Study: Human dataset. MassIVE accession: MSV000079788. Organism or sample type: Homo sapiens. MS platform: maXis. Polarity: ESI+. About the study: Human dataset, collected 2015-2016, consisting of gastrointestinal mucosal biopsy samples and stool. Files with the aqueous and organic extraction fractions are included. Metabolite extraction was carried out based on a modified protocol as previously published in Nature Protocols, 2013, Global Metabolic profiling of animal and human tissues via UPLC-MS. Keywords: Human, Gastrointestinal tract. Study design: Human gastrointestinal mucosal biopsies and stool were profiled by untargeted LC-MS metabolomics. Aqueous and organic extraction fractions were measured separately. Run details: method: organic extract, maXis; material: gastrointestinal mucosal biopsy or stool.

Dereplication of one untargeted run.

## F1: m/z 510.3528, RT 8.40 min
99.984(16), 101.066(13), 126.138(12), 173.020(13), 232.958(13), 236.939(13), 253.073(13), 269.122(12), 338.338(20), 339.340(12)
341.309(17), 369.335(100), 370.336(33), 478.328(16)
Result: Fragments are those of a lysophosphatidylethanolamine. Mass fits LPE 20:0, C25H52NO7P, as [M+H]+. Branching and the place of the chain on the backbone are not determined.
Fragment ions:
478.328 = C24H49NO6P+ loss of CH4O
369.335 = C23H45O3+
173.020 = C3H10O6P+

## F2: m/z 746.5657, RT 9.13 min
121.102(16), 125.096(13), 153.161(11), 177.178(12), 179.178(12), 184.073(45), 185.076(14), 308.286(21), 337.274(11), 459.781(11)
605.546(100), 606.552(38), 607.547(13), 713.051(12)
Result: Ion formula C41H81NO8P+; adduct and structure open. Class: Glycerophospholipids.
Fragment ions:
337.274 = C21H37O3+
179.178 = C13H23+
125.096 = C8H13O+
121.102 = C9H13+

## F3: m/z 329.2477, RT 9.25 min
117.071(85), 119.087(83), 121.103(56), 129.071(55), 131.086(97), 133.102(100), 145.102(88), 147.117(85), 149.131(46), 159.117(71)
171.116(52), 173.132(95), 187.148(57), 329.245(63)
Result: Best ion formula, uncertain: C22H33O2+.
Fragment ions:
329.245 = C22H33O2+ (precursor)
187.148 = C14H19+
173.132 = C13H17+
171.116 = C13H15+
159.117 = C12H15+
147.117 = C11H15+
145.102 = C11H13+
133.102 = C10H13+
131.086 = C10H11+
129.071 = C10H9+
119.087 = C9H11+
117.071 = C9H9+
